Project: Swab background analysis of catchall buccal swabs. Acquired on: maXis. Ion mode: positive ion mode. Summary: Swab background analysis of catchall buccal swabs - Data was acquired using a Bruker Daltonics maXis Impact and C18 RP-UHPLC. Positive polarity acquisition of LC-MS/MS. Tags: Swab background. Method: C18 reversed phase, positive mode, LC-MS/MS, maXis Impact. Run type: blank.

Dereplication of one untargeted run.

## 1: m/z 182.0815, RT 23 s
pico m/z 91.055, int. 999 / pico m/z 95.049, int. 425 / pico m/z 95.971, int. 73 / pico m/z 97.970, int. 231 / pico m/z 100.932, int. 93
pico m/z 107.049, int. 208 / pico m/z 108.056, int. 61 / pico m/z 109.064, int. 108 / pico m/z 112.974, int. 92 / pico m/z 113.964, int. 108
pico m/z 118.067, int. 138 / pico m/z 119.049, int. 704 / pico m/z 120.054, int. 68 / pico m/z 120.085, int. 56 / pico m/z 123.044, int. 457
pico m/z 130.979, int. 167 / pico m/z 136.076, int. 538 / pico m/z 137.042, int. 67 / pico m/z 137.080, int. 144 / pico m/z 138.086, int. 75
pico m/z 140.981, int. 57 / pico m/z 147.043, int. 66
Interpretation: Formula C9H11NO3, ion [M+H]+. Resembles Tyrosine (NC(Cc1ccc(O)cc1)C(=O)O) but not peak for peak; possibly an isomer.
Assigned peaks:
91.055: C7H7+
95.049: C6H7O+
107.049: C7H7O+
109.064: C7H9O+
119.049: C8H7O+
123.044: C7H7O2+
136.076: C8H10NO+
147.043: C9H7O2+

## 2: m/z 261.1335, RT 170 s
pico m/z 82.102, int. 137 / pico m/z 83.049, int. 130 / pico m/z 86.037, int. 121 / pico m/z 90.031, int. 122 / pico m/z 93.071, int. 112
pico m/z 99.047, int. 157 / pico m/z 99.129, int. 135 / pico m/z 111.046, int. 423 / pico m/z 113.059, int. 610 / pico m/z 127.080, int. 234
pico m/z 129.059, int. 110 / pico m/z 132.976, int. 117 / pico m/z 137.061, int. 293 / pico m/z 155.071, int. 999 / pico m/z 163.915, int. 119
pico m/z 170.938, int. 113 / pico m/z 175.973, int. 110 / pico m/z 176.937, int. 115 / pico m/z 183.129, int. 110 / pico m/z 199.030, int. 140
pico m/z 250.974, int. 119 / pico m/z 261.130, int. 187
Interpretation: Composition C12H21O6+; not identified further. This ion alone may not settle the call.
Assigned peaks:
83.049: C5H7O+
93.071: C7H9+
111.046: C6H7O2+
113.059: C6H9O2+
132.976: C3HO6+
137.061: C8H9O2+
155.071: C8H11O3+

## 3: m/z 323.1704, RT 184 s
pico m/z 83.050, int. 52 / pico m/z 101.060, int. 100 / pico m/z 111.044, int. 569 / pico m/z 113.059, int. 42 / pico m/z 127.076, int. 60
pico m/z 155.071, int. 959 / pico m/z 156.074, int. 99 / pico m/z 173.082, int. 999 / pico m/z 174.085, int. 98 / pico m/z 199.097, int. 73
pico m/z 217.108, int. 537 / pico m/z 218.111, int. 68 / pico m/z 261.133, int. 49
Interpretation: Composition C14H27O8+; not identified further. Likely class: Fatty Acyls.
Assigned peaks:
83.050: C5H7O+
101.060: C5H9O2+
111.044: C6H7O2+
113.059: C6H9O2+
127.076: C7H11O2+
155.071: C8H11O3+
173.082: C8H13O4+
217.108: C10H17O5+
261.133: C12H21O6+

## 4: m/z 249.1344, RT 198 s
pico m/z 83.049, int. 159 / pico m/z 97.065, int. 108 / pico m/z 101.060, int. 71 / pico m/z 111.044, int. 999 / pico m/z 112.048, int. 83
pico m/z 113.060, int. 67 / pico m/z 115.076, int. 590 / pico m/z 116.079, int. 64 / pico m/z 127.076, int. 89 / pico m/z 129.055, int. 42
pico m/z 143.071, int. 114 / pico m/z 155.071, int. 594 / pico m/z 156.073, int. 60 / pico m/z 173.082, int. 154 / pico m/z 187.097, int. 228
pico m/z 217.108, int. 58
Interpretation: Ion C11H21O6+, likely [M+H]+ of C11H20O6; structure open.
Ranked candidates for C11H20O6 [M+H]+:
6-O-[2-(2-hydroxyethoxy)ethyl] 1-O-methyl hexanedioate, COC(=O)CCCCC(=O)OCCOCCO (in silico) 13%
O=C(O)CCCCCC(=O)OCCOCCO (in silico) 4%
other 83%
Assigned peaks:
83.049: C5H7O+
97.065: C6H9O+
101.060: C5H9O2+
111.044: C6H7O2+
113.060: C6H9O2+
115.076: C6H11O2+
127.076: C7H11O2+
129.055: C6H9O3+
143.071: C7H11O3+
155.071: C8H11O3+
173.082: C8H13O4+
187.097: C9H15O4+
217.108: C10H17O5+

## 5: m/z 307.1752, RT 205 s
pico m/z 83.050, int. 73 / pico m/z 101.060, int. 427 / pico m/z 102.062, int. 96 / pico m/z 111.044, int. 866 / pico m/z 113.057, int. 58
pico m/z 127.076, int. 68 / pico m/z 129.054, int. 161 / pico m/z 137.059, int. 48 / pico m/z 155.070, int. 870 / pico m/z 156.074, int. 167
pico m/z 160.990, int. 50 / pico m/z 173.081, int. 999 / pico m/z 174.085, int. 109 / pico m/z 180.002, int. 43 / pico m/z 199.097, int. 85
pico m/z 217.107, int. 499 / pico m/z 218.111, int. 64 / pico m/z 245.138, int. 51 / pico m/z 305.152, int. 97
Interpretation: Ion C14H27O7+, likely [M+H]+ of C14H26O7; structure open.
Assigned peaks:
83.050: C5H7O+
101.060: C5H9O2+
111.044: C6H7O2+
127.076: C7H11O2+
129.054: C6H9O3+
137.059: C8H9O2+
155.070: C8H11O3+
173.081: C8H13O4+
217.107: C10H17O5+
245.138: C12H21O5+

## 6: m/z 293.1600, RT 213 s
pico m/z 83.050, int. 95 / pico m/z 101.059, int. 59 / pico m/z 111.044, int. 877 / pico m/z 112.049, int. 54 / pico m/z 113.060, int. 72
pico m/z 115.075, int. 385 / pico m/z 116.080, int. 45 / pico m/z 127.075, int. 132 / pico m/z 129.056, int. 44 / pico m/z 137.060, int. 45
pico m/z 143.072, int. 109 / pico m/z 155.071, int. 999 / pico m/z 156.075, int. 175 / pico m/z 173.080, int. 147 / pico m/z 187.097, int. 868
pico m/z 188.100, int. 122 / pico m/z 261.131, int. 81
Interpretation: Ion C13H25O7+, likely [M+H]+ of C13H24O7; structure open.
Ranked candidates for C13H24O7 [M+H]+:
COC(=O)CCCCC(=O)OCCOCCOCCO (in silico) 12%
other 88%
Assigned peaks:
83.050: C5H7O+
101.059: C5H9O2+
111.044: C6H7O2+
113.060: C6H9O2+
115.075: C6H11O2+
127.075: C7H11O2+
129.056: C6H9O3+
137.060: C8H9O2+
143.072: C7H11O3+
155.071: C8H11O3+
173.080: C8H13O4+
187.097: C9H15O4+
261.131: C12H21O6+

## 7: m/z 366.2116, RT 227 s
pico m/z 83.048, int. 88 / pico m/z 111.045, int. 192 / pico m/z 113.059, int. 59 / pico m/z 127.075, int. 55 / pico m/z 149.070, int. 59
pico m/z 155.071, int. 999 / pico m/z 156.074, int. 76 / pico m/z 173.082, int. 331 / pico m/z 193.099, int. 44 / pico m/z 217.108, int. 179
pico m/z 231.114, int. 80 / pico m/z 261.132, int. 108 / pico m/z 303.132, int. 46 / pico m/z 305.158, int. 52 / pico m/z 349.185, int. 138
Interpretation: Ion C16H32NO8+, likely [M+NH4]+ of C16H28O8; structure open.
Assigned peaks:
83.048: C5H7O+
111.045: C6H7O2+
113.059: C6H9O2+
127.075: C7H11O2+
155.071: C8H11O3+
173.082: C8H13O4+
217.108: C10H17O5+
261.132: C12H21O6+
305.158: C14H25O7+
349.185: C16H29O8+

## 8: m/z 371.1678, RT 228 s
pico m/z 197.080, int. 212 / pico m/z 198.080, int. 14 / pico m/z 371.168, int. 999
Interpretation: Composition C16H28NaO8+; not identified further. This ion alone may not settle the call.

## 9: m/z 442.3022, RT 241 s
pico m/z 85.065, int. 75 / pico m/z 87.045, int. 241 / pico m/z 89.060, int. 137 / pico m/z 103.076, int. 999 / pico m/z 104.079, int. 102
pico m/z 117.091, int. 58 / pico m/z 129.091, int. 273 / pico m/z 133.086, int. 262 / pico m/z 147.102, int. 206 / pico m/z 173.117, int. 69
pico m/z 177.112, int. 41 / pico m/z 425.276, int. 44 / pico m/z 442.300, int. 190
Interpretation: Ion C20H44NO9+, likely [M+NH4]+ of C20H40O9; structure open.
Ranked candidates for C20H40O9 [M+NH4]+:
C=CCOCCOCCOCCOCCOCCOCCOCCOCCOC 44%
COCCOCCOCCOCCOCCOCCOCCC(=O)OC(C)(C)C 4%
C=C(C)OCCOCCOCCOCCOCCOCCOCCOCCOC (in silico) 3%
other 49%
Assigned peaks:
85.065: C5H9O+
87.045: C4H7O2+
89.060: C4H9O2+
103.076: C5H11O2+
117.091: C6H13O2+
129.091: C7H13O2+
133.086: C6H13O3+
173.117: C9H17O3+
177.112: C8H17O4+
425.276: C20H41O9+
442.300: C20H44NO9+ precursor

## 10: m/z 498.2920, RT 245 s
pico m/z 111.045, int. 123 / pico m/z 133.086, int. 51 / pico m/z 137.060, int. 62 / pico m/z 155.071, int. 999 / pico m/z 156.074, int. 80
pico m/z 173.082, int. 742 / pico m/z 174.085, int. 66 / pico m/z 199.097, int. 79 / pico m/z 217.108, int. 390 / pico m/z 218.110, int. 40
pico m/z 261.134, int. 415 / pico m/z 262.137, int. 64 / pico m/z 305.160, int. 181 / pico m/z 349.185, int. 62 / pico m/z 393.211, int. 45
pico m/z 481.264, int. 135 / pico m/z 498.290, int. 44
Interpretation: Ion C22H44NO11+, likely [M+NH4]+ of C22H40O11; structure open.
Assigned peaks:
111.045: C6H7O2+
133.086: C6H13O3+
137.060: C8H9O2+
155.071: C8H11O3+
173.082: C8H13O4+
199.097: C10H15O4+
217.108: C10H17O5+
261.134: C12H21O6+
305.160: C14H25O7+
349.185: C16H29O8+
393.211: C18H33O9+
481.264: C22H41O11+
498.290: C22H44NO11+ precursor

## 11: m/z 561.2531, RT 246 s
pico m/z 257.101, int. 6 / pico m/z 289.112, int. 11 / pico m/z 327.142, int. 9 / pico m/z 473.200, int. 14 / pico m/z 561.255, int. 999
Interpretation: Ion C24H42NaO13+, likely [M+Na]+ of C24H42O13; structure open. This ion alone may not settle the call.
Assigned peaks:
289.112: C9H21O10+
561.255: C24H42NaO13+ precursor

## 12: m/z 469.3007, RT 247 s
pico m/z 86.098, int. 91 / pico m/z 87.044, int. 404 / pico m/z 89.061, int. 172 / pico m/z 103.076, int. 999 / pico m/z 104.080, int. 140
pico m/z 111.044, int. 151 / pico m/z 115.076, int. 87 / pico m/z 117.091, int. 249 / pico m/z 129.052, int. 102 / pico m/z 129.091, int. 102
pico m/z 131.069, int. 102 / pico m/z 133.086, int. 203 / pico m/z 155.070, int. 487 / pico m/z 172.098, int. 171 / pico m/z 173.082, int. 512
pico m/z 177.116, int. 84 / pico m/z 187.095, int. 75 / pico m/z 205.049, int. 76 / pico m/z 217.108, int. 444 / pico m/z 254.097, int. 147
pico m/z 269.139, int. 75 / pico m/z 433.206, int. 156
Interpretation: Composition C22H45O10+; not identified further. This ion alone may not settle the call.
Assigned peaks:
87.044: C4H7O2+
89.061: C4H9O2+
103.076: C5H11O2+
111.044: C6H7O2+
115.076: C6H11O2+
117.091: C6H13O2+
129.091: C7H13O2+
131.069: C6H11O3+
133.086: C6H13O3+
155.070: C8H11O3+
173.082: C8H13O4+
187.095: C9H15O4+
205.049: C11H9O4+
217.108: C10H17O5+

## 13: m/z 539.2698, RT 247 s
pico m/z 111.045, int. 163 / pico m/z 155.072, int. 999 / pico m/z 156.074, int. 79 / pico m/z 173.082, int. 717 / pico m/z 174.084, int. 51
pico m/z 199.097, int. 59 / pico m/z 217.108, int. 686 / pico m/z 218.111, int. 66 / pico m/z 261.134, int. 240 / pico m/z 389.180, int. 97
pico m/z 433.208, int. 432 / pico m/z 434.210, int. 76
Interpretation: Ion C24H43O13+, likely [M+H]+ of C24H42O13; structure open. Likely class: Carboxylic acids and derivatives.
Ranked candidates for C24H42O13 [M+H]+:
O=C(CCCCC(=O)OCCOCCOC(=O)CCCCC(=O)OCCOCCO)OCCOCCO (in silico) 13%
other 87%
Assigned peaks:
111.045: C6H7O2+
155.072: C8H11O3+
173.082: C8H13O4+
199.097: C10H15O4+
217.108: C10H17O5+
261.134: C12H21O6+
389.180: C18H29O9+
433.208: C20H33O10+

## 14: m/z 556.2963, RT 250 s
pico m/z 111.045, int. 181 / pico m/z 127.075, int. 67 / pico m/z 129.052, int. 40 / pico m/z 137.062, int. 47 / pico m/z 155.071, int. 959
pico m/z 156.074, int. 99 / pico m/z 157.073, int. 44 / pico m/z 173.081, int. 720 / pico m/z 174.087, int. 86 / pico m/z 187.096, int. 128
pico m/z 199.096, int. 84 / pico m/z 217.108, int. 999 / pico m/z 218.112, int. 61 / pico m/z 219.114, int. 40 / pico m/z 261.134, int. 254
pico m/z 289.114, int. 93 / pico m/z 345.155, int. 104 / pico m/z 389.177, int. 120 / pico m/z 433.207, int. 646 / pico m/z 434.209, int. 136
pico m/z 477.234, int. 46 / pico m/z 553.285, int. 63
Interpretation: Ion C24H46NO13+, likely [M+NH4]+ of C24H42O13; structure open.
Ranked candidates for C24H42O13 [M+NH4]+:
O=C(CCCCC(=O)OCCOCCOC(=O)CCCCC(=O)OCCOCCO)OCCOCCO (in silico) 18%
other 82%
Assigned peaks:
111.045: C6H7O2+
127.075: C7H11O2+
155.071: C8H11O3+
173.081: C8H13O4+
187.096: C9H15O4+
199.096: C10H15O4+
217.108: C10H17O5+
261.134: C12H21O6+
289.114: C9H21O10+
477.234: C22H37O11+

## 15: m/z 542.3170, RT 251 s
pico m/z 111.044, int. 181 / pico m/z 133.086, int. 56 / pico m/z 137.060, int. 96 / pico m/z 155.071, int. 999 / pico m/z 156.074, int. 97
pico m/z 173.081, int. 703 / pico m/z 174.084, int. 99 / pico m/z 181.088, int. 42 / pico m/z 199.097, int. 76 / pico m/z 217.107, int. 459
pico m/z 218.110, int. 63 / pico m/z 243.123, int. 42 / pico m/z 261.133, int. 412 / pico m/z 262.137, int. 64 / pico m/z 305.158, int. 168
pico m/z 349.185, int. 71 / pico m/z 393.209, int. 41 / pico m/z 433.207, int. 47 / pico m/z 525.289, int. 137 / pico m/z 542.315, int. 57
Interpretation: Ion C24H48NO12+, likely [M+NH4]+ of C24H44O12; structure open.
Assigned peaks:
111.044: C6H7O2+
133.086: C6H13O3+
137.060: C8H9O2+
155.071: C8H11O3+
173.081: C8H13O4+
199.097: C10H15O4+
217.107: C10H17O5+
243.123: C12H19O5+
261.133: C12H21O6+
305.158: C14H25O7+
349.185: C16H29O8+
393.209: C18H33O9+
525.289: C24H45O12+
542.315: C24H48NO12+ precursor

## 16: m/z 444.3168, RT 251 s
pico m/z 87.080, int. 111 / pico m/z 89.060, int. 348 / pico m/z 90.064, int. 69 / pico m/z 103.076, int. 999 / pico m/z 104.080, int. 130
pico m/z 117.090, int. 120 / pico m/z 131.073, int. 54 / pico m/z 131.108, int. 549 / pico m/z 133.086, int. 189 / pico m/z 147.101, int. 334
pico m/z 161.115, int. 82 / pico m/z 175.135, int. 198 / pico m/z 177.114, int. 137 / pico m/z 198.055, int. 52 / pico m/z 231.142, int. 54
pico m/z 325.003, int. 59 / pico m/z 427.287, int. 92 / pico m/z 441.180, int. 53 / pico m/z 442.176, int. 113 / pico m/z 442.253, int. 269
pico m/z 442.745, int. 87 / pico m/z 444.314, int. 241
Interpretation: Ion C20H46NO9+, likely [M+NH4]+ of C20H42O9; structure open.
Ranked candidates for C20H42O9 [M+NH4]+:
CCCOCCOCCOCCOCCOCCOCCOCCOCCOC 35%
COCCOCCOCCOCCOCCOCCOCCOCCOC(C)C 8%
other 57%
Assigned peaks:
87.080: C5H11O+
89.060: C4H9O2+
103.076: C5H11O2+
117.090: C6H13O2+
131.108: C7H15O2+
133.086: C6H13O3+
175.135: C9H19O3+
177.114: C8H17O4+
427.287: C20H43O9+
444.314: C20H46NO9+ precursor

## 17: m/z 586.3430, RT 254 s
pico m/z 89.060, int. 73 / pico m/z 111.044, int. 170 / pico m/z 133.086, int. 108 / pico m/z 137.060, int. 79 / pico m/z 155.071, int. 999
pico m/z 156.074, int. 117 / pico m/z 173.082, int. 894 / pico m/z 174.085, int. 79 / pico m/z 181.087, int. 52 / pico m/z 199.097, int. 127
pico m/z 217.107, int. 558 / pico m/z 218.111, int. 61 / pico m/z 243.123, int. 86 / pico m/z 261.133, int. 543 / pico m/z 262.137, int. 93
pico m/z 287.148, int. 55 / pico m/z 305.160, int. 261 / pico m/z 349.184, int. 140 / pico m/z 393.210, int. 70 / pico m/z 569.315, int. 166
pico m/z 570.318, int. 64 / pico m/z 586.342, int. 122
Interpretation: Ion C26H52NO13+, likely [M+NH4]+ of C26H48O13; structure open.
Assigned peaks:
89.060: C4H9O2+
111.044: C6H7O2+
133.086: C6H13O3+
137.060: C8H9O2+
155.071: C8H11O3+
173.082: C8H13O4+
181.087: C10H13O3+
199.097: C10H15O4+
217.107: C10H17O5+
243.123: C12H19O5+
261.133: C12H21O6+
287.148: C14H23O6+
305.160: C14H25O7+
349.184: C16H29O8+
393.210: C18H33O9+
569.315: C26H49O13+
586.342: C26H52NO13+ precursor

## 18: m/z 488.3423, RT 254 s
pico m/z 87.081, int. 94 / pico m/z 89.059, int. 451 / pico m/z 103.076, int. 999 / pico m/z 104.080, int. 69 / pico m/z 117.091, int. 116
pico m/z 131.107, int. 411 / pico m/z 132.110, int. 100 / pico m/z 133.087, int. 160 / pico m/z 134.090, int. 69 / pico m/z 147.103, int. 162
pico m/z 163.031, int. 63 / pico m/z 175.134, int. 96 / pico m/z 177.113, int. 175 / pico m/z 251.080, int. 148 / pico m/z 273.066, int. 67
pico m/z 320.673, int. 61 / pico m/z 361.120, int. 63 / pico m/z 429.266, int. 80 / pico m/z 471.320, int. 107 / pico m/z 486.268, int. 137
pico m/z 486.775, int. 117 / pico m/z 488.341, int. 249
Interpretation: Ion C22H50NO10+, likely [M+NH4]+ of C22H46O10; structure open.
Ranked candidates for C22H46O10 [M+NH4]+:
CCCOCCOCCOCCOCCOCCOCCOCCOCCOCCOC 49%
COCCOCCOCCOCCOCCOCCOCCOCCOCCOC(C)C 14%
other 37%
Assigned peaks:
87.081: C5H11O+
89.059: C4H9O2+
103.076: C5H11O2+
117.091: C6H13O2+
131.107: C7H15O2+
133.087: C6H13O3+
175.134: C9H19O3+
177.113: C8H17O4+
429.266: C19H41O10+
471.320: C22H47O10+
488.341: C22H50NO10+ precursor

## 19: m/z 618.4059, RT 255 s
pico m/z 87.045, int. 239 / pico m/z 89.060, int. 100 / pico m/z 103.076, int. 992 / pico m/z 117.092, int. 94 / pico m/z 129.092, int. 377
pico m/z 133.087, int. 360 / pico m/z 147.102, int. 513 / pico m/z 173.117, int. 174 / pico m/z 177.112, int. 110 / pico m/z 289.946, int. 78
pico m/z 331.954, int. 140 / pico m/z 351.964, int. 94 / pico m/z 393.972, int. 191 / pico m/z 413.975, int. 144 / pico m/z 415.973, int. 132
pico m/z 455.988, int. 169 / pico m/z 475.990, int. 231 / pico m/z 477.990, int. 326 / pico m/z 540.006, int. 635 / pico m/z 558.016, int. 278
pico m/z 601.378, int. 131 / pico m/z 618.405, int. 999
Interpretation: Ion C28H60NO13+, likely [M+NH4]+ of C28H56O13; structure open.
Ranked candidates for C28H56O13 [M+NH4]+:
C=CCOCCOCCOCCOCCOCCOCCOCCOCCOCCOCCOCCOCCOC 25%
other 75%
Assigned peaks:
87.045: C4H7O2+
89.060: C4H9O2+
103.076: C5H11O2+
117.092: C6H13O2+
129.092: C7H13O2+
133.087: C6H13O3+
173.117: C9H17O3+
177.112: C8H17O4+
601.378: C28H57O13+
618.405: C28H60NO13+ precursor

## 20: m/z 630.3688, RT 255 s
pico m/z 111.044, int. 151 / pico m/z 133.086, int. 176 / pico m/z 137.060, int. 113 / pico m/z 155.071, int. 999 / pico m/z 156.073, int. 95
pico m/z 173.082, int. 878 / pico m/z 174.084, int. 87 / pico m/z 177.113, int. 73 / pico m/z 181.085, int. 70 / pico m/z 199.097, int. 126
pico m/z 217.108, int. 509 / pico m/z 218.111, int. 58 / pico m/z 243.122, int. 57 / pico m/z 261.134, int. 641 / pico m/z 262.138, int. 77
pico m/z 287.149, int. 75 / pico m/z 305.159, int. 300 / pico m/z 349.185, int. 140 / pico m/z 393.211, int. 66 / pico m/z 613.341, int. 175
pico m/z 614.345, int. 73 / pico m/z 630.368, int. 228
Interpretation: Ion C28H56NO14+, likely [M+NH4]+ of C28H52O14; structure open.
Assigned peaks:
111.044: C6H7O2+
133.086: C6H13O3+
137.060: C8H9O2+
155.071: C8H11O3+
173.082: C8H13O4+
177.113: C8H17O4+
181.085: C10H13O3+
199.097: C10H15O4+
217.108: C10H17O5+
243.122: C12H19O5+
261.134: C12H21O6+
287.149: C14H23O6+
305.159: C14H25O7+
349.185: C16H29O8+
393.211: C18H33O9+
613.341: C28H53O14+
630.368: C28H56NO14+ precursor
